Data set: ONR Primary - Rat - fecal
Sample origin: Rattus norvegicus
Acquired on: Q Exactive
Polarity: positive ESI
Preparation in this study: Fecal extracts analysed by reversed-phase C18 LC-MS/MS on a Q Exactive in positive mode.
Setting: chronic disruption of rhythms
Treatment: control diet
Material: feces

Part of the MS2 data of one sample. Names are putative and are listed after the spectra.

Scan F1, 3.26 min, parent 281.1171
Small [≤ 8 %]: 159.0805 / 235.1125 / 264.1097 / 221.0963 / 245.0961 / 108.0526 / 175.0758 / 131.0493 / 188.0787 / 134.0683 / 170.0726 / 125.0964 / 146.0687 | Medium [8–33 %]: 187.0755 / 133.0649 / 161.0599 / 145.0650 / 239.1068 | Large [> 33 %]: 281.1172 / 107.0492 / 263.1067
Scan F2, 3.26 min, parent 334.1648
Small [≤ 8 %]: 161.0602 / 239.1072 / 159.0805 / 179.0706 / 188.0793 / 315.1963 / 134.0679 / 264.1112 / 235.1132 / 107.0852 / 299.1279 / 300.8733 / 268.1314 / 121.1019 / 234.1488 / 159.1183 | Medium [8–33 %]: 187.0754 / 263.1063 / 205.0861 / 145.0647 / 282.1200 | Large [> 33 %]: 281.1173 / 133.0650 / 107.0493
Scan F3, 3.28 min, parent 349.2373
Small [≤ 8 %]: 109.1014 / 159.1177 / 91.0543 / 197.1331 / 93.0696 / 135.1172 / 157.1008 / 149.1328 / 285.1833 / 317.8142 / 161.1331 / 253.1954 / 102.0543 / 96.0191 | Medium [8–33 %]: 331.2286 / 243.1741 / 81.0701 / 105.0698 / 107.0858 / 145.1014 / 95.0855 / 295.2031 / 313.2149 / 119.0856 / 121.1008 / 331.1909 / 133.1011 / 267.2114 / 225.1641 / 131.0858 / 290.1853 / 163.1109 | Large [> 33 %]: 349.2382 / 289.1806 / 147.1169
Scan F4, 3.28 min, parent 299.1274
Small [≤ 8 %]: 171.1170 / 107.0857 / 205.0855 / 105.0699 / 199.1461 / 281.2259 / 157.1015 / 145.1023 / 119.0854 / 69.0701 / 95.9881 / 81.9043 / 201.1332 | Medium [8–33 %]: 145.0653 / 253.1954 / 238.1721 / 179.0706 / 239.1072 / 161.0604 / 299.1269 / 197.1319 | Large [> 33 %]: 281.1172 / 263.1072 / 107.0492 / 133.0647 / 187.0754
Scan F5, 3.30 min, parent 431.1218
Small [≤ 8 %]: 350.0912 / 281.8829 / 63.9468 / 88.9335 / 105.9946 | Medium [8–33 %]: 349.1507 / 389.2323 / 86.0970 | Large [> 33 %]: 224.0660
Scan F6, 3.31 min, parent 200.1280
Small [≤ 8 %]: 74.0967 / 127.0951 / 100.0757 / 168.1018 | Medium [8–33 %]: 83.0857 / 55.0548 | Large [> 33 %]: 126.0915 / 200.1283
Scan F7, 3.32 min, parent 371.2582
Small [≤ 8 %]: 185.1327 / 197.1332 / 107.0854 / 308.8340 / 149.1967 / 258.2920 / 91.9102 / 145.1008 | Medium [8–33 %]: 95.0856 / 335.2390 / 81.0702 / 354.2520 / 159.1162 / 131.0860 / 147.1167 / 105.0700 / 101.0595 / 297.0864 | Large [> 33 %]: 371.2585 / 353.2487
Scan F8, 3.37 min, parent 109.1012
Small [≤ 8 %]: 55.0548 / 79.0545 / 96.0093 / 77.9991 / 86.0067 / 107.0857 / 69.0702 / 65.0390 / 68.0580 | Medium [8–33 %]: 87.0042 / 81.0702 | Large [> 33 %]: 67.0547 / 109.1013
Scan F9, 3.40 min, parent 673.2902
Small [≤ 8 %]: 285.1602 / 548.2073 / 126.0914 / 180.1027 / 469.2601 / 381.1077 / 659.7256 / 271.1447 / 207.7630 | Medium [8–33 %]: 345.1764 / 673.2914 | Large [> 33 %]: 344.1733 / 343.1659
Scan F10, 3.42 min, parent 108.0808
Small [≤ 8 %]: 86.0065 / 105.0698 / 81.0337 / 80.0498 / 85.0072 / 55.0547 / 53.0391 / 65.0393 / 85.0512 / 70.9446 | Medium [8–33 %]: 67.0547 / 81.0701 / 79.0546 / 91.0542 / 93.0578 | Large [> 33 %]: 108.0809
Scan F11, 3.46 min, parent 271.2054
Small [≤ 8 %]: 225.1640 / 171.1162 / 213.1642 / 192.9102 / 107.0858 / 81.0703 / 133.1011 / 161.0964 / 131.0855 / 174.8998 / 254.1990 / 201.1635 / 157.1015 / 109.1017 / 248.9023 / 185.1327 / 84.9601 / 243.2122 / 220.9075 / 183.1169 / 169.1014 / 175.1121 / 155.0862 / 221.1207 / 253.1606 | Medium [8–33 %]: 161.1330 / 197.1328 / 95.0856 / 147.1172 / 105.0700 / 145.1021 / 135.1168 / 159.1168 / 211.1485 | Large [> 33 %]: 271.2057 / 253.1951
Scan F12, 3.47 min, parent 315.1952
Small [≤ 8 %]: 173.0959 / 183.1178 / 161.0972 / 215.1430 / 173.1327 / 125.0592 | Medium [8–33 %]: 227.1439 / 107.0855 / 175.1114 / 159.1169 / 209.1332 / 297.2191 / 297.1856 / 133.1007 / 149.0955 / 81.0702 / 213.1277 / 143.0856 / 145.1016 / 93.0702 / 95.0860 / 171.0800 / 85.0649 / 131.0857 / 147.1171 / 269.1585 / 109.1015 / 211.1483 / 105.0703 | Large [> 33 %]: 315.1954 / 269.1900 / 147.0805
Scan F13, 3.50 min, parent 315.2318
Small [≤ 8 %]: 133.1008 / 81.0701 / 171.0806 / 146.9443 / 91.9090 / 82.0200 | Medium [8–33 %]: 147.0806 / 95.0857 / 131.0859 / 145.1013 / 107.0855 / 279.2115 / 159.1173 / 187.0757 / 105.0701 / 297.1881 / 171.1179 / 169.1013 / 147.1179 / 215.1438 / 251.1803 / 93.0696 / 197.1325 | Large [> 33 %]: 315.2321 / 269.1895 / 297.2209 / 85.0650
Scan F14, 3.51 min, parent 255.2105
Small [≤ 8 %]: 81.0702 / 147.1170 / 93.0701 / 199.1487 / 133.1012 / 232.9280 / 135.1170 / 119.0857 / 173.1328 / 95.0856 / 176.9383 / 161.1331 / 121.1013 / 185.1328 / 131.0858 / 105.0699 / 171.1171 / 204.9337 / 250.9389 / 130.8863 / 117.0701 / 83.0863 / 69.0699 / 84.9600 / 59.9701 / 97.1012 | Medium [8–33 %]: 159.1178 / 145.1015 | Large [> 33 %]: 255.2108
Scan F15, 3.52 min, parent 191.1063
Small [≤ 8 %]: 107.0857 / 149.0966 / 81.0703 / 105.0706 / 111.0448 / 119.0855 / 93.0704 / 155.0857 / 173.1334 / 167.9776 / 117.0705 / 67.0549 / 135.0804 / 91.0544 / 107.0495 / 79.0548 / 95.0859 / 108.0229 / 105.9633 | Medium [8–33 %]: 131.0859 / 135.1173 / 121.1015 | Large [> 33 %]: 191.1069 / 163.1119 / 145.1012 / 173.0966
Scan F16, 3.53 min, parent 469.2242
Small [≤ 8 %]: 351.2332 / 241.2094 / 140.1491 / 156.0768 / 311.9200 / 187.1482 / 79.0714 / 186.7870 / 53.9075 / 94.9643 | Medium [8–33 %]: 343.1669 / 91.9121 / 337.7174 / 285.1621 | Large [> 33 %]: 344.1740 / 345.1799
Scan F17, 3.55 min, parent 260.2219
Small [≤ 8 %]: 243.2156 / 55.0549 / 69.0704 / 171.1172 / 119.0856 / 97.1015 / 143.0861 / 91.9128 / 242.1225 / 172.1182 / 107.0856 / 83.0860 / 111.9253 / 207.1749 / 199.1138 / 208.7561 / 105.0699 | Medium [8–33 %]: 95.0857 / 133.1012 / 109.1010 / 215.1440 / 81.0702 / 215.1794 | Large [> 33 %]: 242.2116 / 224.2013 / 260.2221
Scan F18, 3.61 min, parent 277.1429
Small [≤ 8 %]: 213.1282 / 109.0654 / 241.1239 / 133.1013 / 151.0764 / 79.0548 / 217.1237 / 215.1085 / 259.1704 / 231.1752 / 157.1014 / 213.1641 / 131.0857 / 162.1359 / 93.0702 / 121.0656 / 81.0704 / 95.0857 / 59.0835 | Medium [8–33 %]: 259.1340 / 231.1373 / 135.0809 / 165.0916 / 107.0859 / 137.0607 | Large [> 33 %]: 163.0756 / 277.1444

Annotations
F1 (281.1171): Composition C18H17O3+; not identified further. (p = 1.00).
Peak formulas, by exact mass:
- m/z 107.0492 C7H7O+ loss of C11H10O2
- m/z 133.0649 C9H9O+ loss of C9H8O2
- m/z 145.0650 C10H9O+ loss of C8H8O2
- m/z 159.0805 C11H11O+ loss of C7H6O2
- m/z 161.0599 C10H9O2+ loss of C8H8O
- m/z 187.0755 C12H11O2+ loss of C6H6O
- m/z 235.1125 C17H15O+ loss of CH2O2
- m/z 239.1068 C16H15O2+ loss of C2H2O
- m/z 263.1067 C18H15O2+ loss of H2O
- m/z 281.1172 C18H17O3+ (precursor)
F2 (334.1648): C18H24NO5+; most likely C18H20O5 as [M+NH4]+. No structure assigned. (p = 0.99).
Peak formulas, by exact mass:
- m/z 107.0493 C7H7O+
- m/z 133.0650 C9H9O+
- m/z 145.0647 C10H9O+ loss of C8H15NO4
- m/z 161.0602 C10H9O2+ loss of C8H15NO3
- m/z 187.0754 C12H11O2+ loss of C6H13NO3
- m/z 205.0861 C12H13O3+ loss of C6H11NO2
- m/z 263.1063 C18H15O2+ loss of H9NO3
- m/z 281.1173 C18H17O3+ loss of 2 H2O + NH3
F3 (349.2373): Composition C21H33O4+; not identified further. (p = 1.00).
Peak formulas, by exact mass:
- m/z 81.0701 C6H9+
- m/z 91.0543 C7H7+
- m/z 93.0696 C7H9+
- m/z 95.0855 C7H11+
- m/z 105.0698 C8H9+
- m/z 107.0858 C8H11+
- m/z 109.1014 C8H13+
- m/z 119.0856 C9H11+
- m/z 121.1008 C9H13+
- m/z 131.0858 C10H11+
- m/z 133.1011 C10H13+
- m/z 135.1172 C10H15+
- m/z 145.1014 C11H13+
- m/z 147.1169 C11H15+
- m/z 149.1328 C11H17+
- m/z 157.1008 C12H13+ loss of C9H20O4
- m/z 159.1177 C12H15+ loss of C9H18O4
- m/z 161.1331 C12H17+ loss of C9H16O4
- m/z 243.1741 C17H23O+ loss of C4H10O3
- m/z 253.1954 C19H25+ loss of C2H8O4
- m/z 267.2114 C20H27+ loss of CH6O4
- m/z 289.1806 C18H25O3+ loss of C3H8O
- m/z 331.2286 C21H31O3+ loss of H2O
- m/z 349.2382 C21H33O4+ (precursor)
F4 (299.1274): Formula C18H18O4, ion [M+H]+. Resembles Enterolactone (O=C1OCC(Cc2cccc(O)c2)C1Cc1cccc(O)c1) but not peak for peak; possibly an isomer.
Peak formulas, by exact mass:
- m/z 107.0492 C7H7O+ loss of C11H12O3
- m/z 133.0647 C9H9O+ loss of C9H10O3
- m/z 145.0653 C10H9O+ loss of C8H10O3
- m/z 161.0604 C10H9O2+ loss of C8H10O2
- m/z 179.0706 C10H11O3+ loss of C8H8O
- m/z 187.0754 C12H11O2+ loss of C6H8O2
- m/z 205.0855 C12H13O3+ loss of C6H6O
- m/z 239.1072 C16H15O2+ loss of C2H4O2
- m/z 263.1072 C18H15O2+ loss of 2 H2O
- m/z 281.1172 C18H17O3+ loss of H2O
- m/z 299.1269 C18H19O4+ (precursor)
F5 (431.1218): Unassigned.
F6 (200.1280): Composition C10H18NO3+; not identified further. (p = 1.00).
Peak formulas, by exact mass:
- m/z 55.0548 C4H7+ loss of C6H11NO3
- m/z 74.0967 C4H12N+ loss of C6H6O3
- m/z 83.0857 C6H11+ loss of C4H7NO3
- m/z 126.0915 C7H12NO+ loss of C3H6O2
- m/z 200.1283 C10H18NO3+ (precursor)
F7 (371.2582): Composition C24H35O3+; not identified further. (p = 1.00).
Peak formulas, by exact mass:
- m/z 81.0702 C6H9+
- m/z 95.0856 C7H11+
- m/z 101.0595 C5H9O2+
- m/z 105.0700 C8H9+
- m/z 107.0854 C8H11+
- m/z 131.0860 C10H11+
- m/z 145.1008 C11H13+
- m/z 147.1167 C11H15+
- m/z 159.1162 C12H15+
- m/z 185.1327 C14H17+ loss of C10H18O3
- m/z 197.1332 C15H17+ loss of C9H18O3
- m/z 353.2487 C24H33O2+ loss of H2O
- m/z 371.2585 C24H35O3+ (precursor)
F8 (109.1012): Composition C8H13+; not identified further. (p = 1.00).
Peak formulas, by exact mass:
- m/z 55.0548 C4H7+ loss of C4H6
- m/z 67.0547 C5H7+ loss of C3H6
- m/z 79.0545 C6H7+ loss of C2H6
- m/z 81.0702 C6H9+ loss of C2H4
- m/z 109.1013 C8H13+ (precursor)
F9 (673.2902): Unassigned.
F10 (108.0808): Composition C7H10N+; not identified further.
Peak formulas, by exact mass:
- m/z 53.0391 C4H5+ loss of C3H5N
- m/z 55.0547 C4H7+ loss of C3H3N
- m/z 65.0393 C5H5+ loss of C2H5N
- m/z 67.0547 C5H7+ loss of C2H3N
- m/z 79.0546 C6H7+ loss of CH3N
- m/z 80.0498 C5H6N+ loss of C2H4
- m/z 81.0701 C6H9+ loss of HCN
- m/z 91.0542 C7H7+ loss of NH3
- m/z 93.0578 C6H7N+•
- m/z 108.0809 C7H10N+ (precursor)
F11 (271.2054): Composition C19H27O+; not identified further. Class: Steroids and steroid derivatives. (p = 1.00).
Peak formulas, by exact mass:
- m/z 81.0703 C6H9+ loss of C13H18O
- m/z 95.0856 C7H11+ loss of C12H16O
- m/z 105.0700 C8H9+ loss of C11H18O
- m/z 107.0858 C8H11+ loss of C11H16O
- m/z 109.1017 C8H13+ loss of C11H14O
- m/z 131.0855 C10H11+ loss of C9H16O
- m/z 133.1011 C10H13+ loss of C9H14O
- m/z 135.1168 C10H15+ loss of C9H12O
- m/z 145.1021 C11H13+ loss of C8H14O
- m/z 147.1172 C11H15+ loss of C8H12O
- m/z 155.0862 C12H11+ loss of C7H16O
- m/z 157.1015 C12H13+ loss of C7H14O
- m/z 159.1168 C12H15+ loss of C7H12O
- m/z 161.0964 C11H13O+ loss of C8H14
- m/z 161.1330 C12H17+ loss of C7H10O
- m/z 169.1014 C13H13+ loss of C6H14O
- m/z 171.1162 C13H15+ loss of C6H12O
- m/z 175.1121 C12H15O+ loss of C7H12
- m/z 183.1169 C14H15+ loss of C5H12O
- m/z 185.1327 C14H17+ loss of C5H10O
- m/z 197.1328 C15H17+ loss of C4H10O
- m/z 201.1635 C15H21+ loss of C4H6O
- m/z 211.1485 C16H19+ loss of C3H8O
- m/z 213.1642 C16H21+ loss of C3H6O
- m/z 225.1640 C17H21+ loss of C2H6O
- m/z 253.1951 C19H25+ loss of H2O
- m/z 271.2057 C19H27O+ (precursor)
F12 (315.1952): Composition C20H27O3+; not identified further. (p = 1.00).
Peak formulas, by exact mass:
- m/z 81.0702 C6H9+
- m/z 85.0649 C5H9O+
- m/z 93.0702 C7H9+
- m/z 95.0860 C7H11+
- m/z 105.0703 C8H9+
- m/z 107.0855 C8H11+
- m/z 109.1015 C8H13+
- m/z 125.0592 C7H9O2+ loss of C13H18O
- m/z 131.0857 C10H11+ loss of C10H16O3
- m/z 133.1007 C10H13+ loss of C10H14O3
- m/z 143.0856 C11H11+ loss of C9H16O3
- m/z 145.1016 C11H13+ loss of C9H14O3
- m/z 147.0805 C10H11O+ loss of C10H16O2
- m/z 147.1171 C11H15+ loss of C9H12O3
- m/z 149.0955 C10H13O+ loss of C10H14O2
- m/z 159.1169 C12H15+ loss of C8H12O3
- m/z 161.0972 C11H13O+ loss of C9H14O2
- m/z 171.0800 C12H11O+ loss of C8H16O2
- m/z 173.0959 C12H13O+ loss of C8H14O2
- m/z 173.1327 C13H17+ loss of C7H10O3
- m/z 175.1114 C12H15O+ loss of C8H12O2
- m/z 183.1178 C14H15+ loss of C6H12O3
- m/z 209.1332 C16H17+ loss of C4H10O3
- m/z 211.1483 C16H19+ loss of C4H8O3
- m/z 213.1277 C15H17O+ loss of C5H10O2
- m/z 215.1430 C15H19O+ loss of C5H8O2
- m/z 227.1439 C16H19O+ loss of C4H8O2
- m/z 269.1900 C19H25O+ loss of CH2O2
- m/z 297.1856 C20H25O2+ loss of H2O
- m/z 315.1954 C20H27O3+ (precursor)
F13 (315.2318): Composition C21H31O2+; not identified further. (p = 1.00).
Peak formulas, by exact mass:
- m/z 81.0701 C6H9+
- m/z 85.0650 C5H9O+
- m/z 93.0696 C7H9+
- m/z 95.0857 C7H11+
- m/z 105.0701 C8H9+
- m/z 107.0855 C8H11+
- m/z 131.0859 C10H11+ loss of C11H20O2
- m/z 133.1008 C10H13+ loss of C11H18O2
- m/z 145.1013 C11H13+ loss of C10H18O2
- m/z 147.0806 C10H11O+ loss of C11H20O
- m/z 147.1179 C11H15+ loss of C10H16O2
- m/z 159.1173 C12H15+ loss of C9H16O2
- m/z 169.1013 C13H13+ loss of C8H18O2
- m/z 171.0806 C12H11O+ loss of C9H20O
- m/z 171.1179 C13H15+ loss of C8H16O2
- m/z 187.0757 C12H11O2+ loss of C9H20
- m/z 197.1325 C15H17+ loss of C6H14O2
- m/z 215.1438 C15H19O+ loss of C6H12O
- m/z 251.1803 C19H23+ loss of C2H8O2
- m/z 269.1895 C19H25O+ loss of C2H6O
- m/z 279.2115 C21H27+ loss of 2 H2O
- m/z 297.2209 C21H29O+ loss of H2O
- m/z 315.2321 C21H31O2+ (precursor)
F14 (255.2105): Composition C19H27+; not identified further. (p = 1.00).
Peak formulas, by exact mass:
- m/z 69.0699 C5H9+ loss of C14H18
- m/z 81.0702 C6H9+ loss of C13H18
- m/z 83.0863 C6H11+ loss of C13H16
- m/z 93.0701 C7H9+ loss of C12H18
- m/z 95.0856 C7H11+ loss of C12H16
- m/z 97.1012 C7H13+ loss of C12H14
- m/z 105.0699 C8H9+ loss of C11H18
- m/z 117.0701 C9H9+ loss of C10H18
- m/z 119.0857 C9H11+ loss of C10H16
- m/z 121.1013 C9H13+ loss of C10H14
- m/z 131.0858 C10H11+ loss of C9H16
- m/z 133.1012 C10H13+ loss of C9H14
- m/z 135.1170 C10H15+ loss of C9H12
- m/z 145.1015 C11H13+ loss of C8H14
- m/z 147.1170 C11H15+ loss of C8H12
- m/z 159.1178 C12H15+ loss of C7H12
- m/z 161.1331 C12H17+ loss of C7H10
- m/z 171.1171 C13H15+ loss of C6H12
- m/z 173.1328 C13H17+ loss of C6H10
- m/z 185.1328 C14H17+ loss of C5H10
- m/z 199.1487 C15H19+ loss of C4H8
- m/z 255.2108 C19H27+ (precursor)
F15 (191.1063): Composition C12H15O2+; not identified further. (p = 1.00).
Peak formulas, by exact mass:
- m/z 67.0549 C5H7+ loss of C7H8O2
- m/z 79.0548 C6H7+ loss of C6H8O2
- m/z 81.0703 C6H9+ loss of C6H6O2
- m/z 91.0544 C7H7+ loss of C5H8O2
- m/z 93.0704 C7H9+ loss of C5H6O2
- m/z 95.0859 C7H11+ loss of C5H4O2
- m/z 105.0706 C8H9+ loss of C4H6O2
- m/z 107.0495 C7H7O+ loss of C5H8O
- m/z 107.0857 C8H11+ loss of C4H4O2
- m/z 111.0448 C6H7O2+ loss of C6H8
- m/z 117.0705 C9H9+ loss of C3H6O2
- m/z 119.0855 C9H11+ loss of C3H4O2
- m/z 121.1015 C9H13+ loss of C3H2O2
- m/z 131.0859 C10H11+ loss of C2H4O2
- m/z 135.0804 C9H11O+ loss of C3H4O
- m/z 135.1173 C10H15+ loss of C2O2
- m/z 145.1012 C11H13+ loss of CH2O2
- m/z 149.0966 C10H13O+ loss of C2H2O
- m/z 155.0857 C12H11+ loss of 2 H2O
- m/z 163.1119 C11H15O+ loss of CO
- m/z 173.0966 C12H13O+ loss of H2O
- m/z 191.1069 C12H15O2+ (precursor)
F16 (469.2242): Unknown.
F17 (260.2219): C14H30NO3+; most likely C14H29NO3 as [M+H]+. No structure assigned.
Peak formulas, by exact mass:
- m/z 55.0549 C4H7+
- m/z 69.0704 C5H9+ loss of C9H21NO3
- m/z 81.0702 C6H9+ loss of C8H21NO3
- m/z 83.0860 C6H11+ loss of C8H19NO3
- m/z 95.0857 C7H11+ loss of C7H19NO3
- m/z 97.1015 C7H13+ loss of C7H17NO3
- m/z 107.0856 C8H11+ loss of C6H19NO3
- m/z 109.1010 C8H13+ loss of C6H17NO3
- m/z 119.0856 C9H11+ loss of C5H19NO3
- m/z 133.1012 C10H13+ loss of C4H17NO3
- m/z 207.1749 C14H23O+ loss of 2 H2O + NH3
- m/z 224.2013 C14H26NO+ loss of 2 H2O
- m/z 242.2116 C14H28NO2+ loss of H2O
- m/z 260.2221 C14H30NO3+ (precursor)
F18 (277.1429): C16H21O4+; most likely C16H20O4 as [M+H]+. No structure assigned. (p = 0.73).
Peak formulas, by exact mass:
- m/z 107.0859 C8H11+ loss of C8H10O4
- m/z 109.0654 C7H9O+ loss of C9H12O3
- m/z 135.0809 C9H11O+ loss of C7H10O3
- m/z 137.0607 C8H9O2+ loss of C8H12O2
- m/z 163.0756 C10H11O2+ loss of C6H10O2
- m/z 165.0916 C10H13O2+ loss of C6H8O2
- m/z 213.1282 C15H17O+ loss of CH2O2 + H2O
- m/z 231.1373 C15H19O2+ loss of CH2O2
- m/z 259.1340 C16H19O3+ loss of H2O
- m/z 277.1444 C16H21O4+ (precursor)
Candidates, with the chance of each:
- CC(=CCC1=C(C)C(=O)C(C)=C(C)C1=O)CCC(=O)O as [M+H]+ (32%)
- CC1=C(C)C(=O)C(CCC2(C)CCC(=O)O2)=C(C)C1=O as [M+H]+ (14%)
- Tocopheronic acid, CC1=C(C)C(=O)C(CCC(C)(O)CCC(=O)O)=C(C)C1=O as [M+H-H2O]+ (7%)
- none of these (47%)
